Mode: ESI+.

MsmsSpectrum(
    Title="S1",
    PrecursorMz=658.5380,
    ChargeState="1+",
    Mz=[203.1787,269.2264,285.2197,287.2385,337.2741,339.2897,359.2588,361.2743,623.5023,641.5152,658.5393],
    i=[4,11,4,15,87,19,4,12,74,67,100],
    assignment=["C15H23+","C20H29+","C20H29O+","C20H31O+","C21H37O3+","C21H39O3+","C23H35O3+","C23H37O3+","C41H67O4+","C41H69O5+","C41H72NO5+ (precursor)"]
)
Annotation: DG 18:2_20:4, C41H68O5, [M+NH4]+; diacylglycerol by its class-specific fragments. Chain lengths come from the fragments; sn-positions and double-bond positions are open. Elutes at 434 s.

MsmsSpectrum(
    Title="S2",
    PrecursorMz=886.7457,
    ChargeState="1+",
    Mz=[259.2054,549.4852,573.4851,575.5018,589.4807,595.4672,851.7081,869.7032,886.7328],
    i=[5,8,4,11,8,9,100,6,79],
    assignment=["C18H27O+","C35H65O4+","C37H65O4+","C37H67O4+","C37H65O5+","","C55H95O6+","",""]
)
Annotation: Ion formula probably C55H100NO7+. Elutes at 537 s.

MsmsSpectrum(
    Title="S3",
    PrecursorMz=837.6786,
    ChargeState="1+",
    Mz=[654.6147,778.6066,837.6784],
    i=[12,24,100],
    assignment=["","C44H86NNaO6P+","C47H95N2NaO6P+ (precursor)"]
)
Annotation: Lipid SM 42:1;O2 (C47H95N2O6P, [M+Na]+); chains and positions are not fixed. Elutes at 523 s.

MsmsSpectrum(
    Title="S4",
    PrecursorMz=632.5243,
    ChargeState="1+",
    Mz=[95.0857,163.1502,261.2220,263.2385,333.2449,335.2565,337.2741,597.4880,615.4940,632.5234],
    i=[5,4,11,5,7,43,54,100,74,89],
    assignment=["C7H11+","","C18H29O+","C18H31O+","","C21H35O3+","C21H37O3+","C39H65O4+","C39H67O5+","C39H70NO5+ (precursor)"]
)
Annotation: Likely formula C39H66O5 ([M+NH4]+, ion C39H70NO5+). Likely class: Glycerolipids. Elutes at 416 s.

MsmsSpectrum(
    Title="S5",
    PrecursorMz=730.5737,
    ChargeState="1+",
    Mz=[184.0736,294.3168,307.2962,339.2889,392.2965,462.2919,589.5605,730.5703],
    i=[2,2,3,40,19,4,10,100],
    assignment=["C5H15NO4P+","C20H40N+","","C21H39O3+","C27H38NO+","","","C41H81NO7P+ (precursor)"]
)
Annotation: The ion is C41H81NO7P+. Likely class: Glycerophospholipids. Elutes at 470 s.

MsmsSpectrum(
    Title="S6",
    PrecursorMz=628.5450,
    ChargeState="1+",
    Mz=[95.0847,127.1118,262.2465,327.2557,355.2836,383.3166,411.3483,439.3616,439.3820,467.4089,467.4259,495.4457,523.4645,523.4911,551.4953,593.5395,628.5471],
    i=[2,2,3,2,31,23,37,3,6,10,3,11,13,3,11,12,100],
    assignment=["C7H11+","C8H15O+","","","C21H39O4+","C23H43O4+","C25H47O4+","","","C29H55O4+","","C34H57NO+•","","","","","C37H74NO6+ (precursor)"]
)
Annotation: The ion is C37H74NO6+. Likely class: Glycerolipids. Elutes at 499 s.

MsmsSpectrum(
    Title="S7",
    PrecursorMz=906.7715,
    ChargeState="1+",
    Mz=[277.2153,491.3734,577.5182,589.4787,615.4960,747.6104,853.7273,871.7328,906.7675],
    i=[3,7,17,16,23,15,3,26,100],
    assignment=["C18H29O2+","C30H51O5+","C37H69O4+","C37H65O5+","","C46H83O7+","C55H97O6+","C55H99O7+","C55H104NO8+ (precursor)"]
)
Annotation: Level 4: C55H100O8 | [M+NH4]+. Elutes at 527 s.

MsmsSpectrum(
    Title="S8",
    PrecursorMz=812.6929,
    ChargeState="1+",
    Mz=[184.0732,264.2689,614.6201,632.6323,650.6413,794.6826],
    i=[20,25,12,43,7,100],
    assignment=["C9H12O4+•","C18H34N+","C42H80NO+","C42H82NO2+","C42H84NO3+","C48H92NO7+"]
)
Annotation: Likely formula C48H93NO8 ([M+H]+, ion C48H94NO8+). Likely class: Sphingolipids. Elutes at 499 s.

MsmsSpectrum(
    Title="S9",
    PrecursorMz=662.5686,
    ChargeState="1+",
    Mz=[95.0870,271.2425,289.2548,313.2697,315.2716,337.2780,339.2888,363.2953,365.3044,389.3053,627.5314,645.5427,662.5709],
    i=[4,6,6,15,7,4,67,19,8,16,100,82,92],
    assignment=["","C20H31+","","","","","C21H39O3+","","C23H41O3+","C25H41O3+","C41H71O4+","C41H73O5+","C41H76NO5+ (precursor)"]
)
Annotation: Likely formula C41H72O5 ([M+NH4]+, ion C41H76NO5+). Likely class: Glycerolipids. Elutes at 476 s.

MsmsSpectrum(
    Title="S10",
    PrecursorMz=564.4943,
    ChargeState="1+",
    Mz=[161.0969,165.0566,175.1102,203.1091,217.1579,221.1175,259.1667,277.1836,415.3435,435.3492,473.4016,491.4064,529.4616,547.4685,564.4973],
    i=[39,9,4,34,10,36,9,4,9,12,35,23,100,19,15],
    assignment=["C11H13O+","","","","C15H21O+","C13H17O3+","","","","C27H47O4+","","C31H55O4+","C35H61O3+","C35H63O4+","C35H66NO4+ (precursor)"]
)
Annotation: Likely formula C35H62O4 ([M+NH4]+, ion C35H66NO4+). Likely class: Fatty Acyls. Elutes at 442 s.
Ranked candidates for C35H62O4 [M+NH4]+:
- 0.32 CCCCCCCCCCCCCCCCCCOC(=O)CC(O)c1cc(C(C)(C)C)c(O)c(C(C)(C)C)c1
- 0.04 CCCCCCCCCCCCCCCCCCOC(=O)C(CO)c1cc(C(C)(C)C)c(O)c(C(C)(C)C)c1
- 0.04 CCCCCCCCCCCCCCCCCCOC(=O)C(O)Cc1cc(C(C)(C)C)c(O)c(C(C)(C)C)c1
- 0.04 CCCCCCCCCCCCCCCCCCOC(=O)CCc1cc(C(C)(C)C)c(OO)c(C(C)(C)C)c1
- 0.56 other

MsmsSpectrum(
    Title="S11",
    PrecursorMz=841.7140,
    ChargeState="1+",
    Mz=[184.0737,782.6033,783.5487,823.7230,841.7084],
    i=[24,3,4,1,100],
    assignment=["C5H15NO4P+","","","","C49H98N2O6P+ (precursor)"]
)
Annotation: Level 3: SM 44:2;O2 | C49H97N2O6P | [M+H]+. Elutes at 520 s.

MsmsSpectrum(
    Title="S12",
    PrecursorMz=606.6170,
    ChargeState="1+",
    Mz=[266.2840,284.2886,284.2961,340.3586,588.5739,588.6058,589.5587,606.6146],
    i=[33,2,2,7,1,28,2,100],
    assignment=["C18H36N+","","C18H38NO+","C22H46NO+","","C40H78NO+","","C40H80NO2+ (precursor)"]
)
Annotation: The ion is C40H80NO2+. Likely class: Sphingolipids. Elutes at 516 s.

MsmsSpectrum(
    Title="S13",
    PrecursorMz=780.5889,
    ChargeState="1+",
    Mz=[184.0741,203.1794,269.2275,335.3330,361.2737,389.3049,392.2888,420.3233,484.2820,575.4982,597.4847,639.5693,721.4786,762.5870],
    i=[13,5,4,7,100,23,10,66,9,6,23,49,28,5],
    assignment=["C5H15NO4P+","C15H23+","C20H29+","C23H43O+","C23H37O3+","C25H41O3+","","","C25H43NO6P+","","","C43H75O3+","",""]
)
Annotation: The ion is C45H83NO7P+. Likely class: Glycerophospholipids. Elutes at 473 s.

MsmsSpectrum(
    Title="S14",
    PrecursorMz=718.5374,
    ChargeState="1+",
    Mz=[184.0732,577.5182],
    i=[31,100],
    assignment=["C5H15NO4P+","C37H69O4+"]
)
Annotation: The ion is C39H77NO8P+. Likely class: Glycerophospholipids. Elutes at 414 s.

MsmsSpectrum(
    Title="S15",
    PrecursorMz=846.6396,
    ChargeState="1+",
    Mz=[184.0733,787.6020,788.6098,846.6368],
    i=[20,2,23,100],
    assignment=["C5H15NO4P+","C48H84O6P+","C48H85O6P+•","C50H89NO7P+ (precursor)"]
)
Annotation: ether phosphatidylcholine; PC O-42:7; C50H88NO7P; [M+H]+. Sum composition; the individual chains are not resolved. Elutes at 451 s.

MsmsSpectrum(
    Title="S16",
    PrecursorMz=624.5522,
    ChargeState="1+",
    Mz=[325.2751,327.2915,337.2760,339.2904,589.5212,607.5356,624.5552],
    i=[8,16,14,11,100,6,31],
    assignment=["C20H37O3+","","","C21H39O3+","C38H69O4+","","C38H74NO5+ (precursor)"]
)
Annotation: Likely formula C38H70O5 ([M+NH4]+, ion C38H74NO5+). Likely class: Glycerolipids. Elutes at 470 s.

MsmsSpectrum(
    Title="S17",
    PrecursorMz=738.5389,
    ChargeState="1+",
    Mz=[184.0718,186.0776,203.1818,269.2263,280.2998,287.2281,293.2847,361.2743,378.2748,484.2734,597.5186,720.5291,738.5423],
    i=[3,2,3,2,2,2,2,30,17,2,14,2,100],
    assignment=["C9H12O4+•","","","C20H29+","C19H38N+","","C20H37O+","C23H37O3+","C19H41NO4P+","","","C42H75NO6P+","C42H77NO7P+ (precursor)"]
)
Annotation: The ion is C42H77NO7P+. Likely class: Glycerophospholipids. Elutes at 416 s.

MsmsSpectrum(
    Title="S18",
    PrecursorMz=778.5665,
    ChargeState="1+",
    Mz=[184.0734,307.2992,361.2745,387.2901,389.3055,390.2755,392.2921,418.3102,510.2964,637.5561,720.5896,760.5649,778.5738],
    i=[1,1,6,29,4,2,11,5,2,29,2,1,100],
    assignment=["C5H15NO4P+","C21H39O+","C23H37O3+","C25H39O3+","C25H41O3+","C20H41NO4P+","","","C27H45NO6P+","C43H73O3+","","C45H79NO6P+","C45H81NO7P+ (precursor)"]
)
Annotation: The ion is C45H81NO7P+. Likely class: Glycerophospholipids. Elutes at 440 s.

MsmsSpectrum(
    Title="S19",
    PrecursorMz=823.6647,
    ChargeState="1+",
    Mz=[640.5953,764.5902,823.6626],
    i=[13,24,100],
    assignment=["","C43H84NNaO6P+","C46H93N2NaO6P+ (precursor)"]
)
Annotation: Likely formula C46H93N2O6P ([M+Na]+, ion C46H93N2NaO6P+). Likely class: Sphingolipids. Elutes at 507 s.

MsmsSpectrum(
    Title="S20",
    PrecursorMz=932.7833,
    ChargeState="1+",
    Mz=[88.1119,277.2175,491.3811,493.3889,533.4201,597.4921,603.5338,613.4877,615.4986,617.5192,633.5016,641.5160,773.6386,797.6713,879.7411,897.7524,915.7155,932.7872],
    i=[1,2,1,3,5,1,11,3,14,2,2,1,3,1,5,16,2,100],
    assignment=["","C18H29O2+","","C30H53O5+","C33H57O5+","","C39H71O4+","","C39H67O5+","","","","","","C57H99O6+","C57H101O7+","","C57H106NO8+ (precursor)"]
)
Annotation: The ion is C57H106NO8+. Likely class: Glycerolipids. Elutes at 536 s.

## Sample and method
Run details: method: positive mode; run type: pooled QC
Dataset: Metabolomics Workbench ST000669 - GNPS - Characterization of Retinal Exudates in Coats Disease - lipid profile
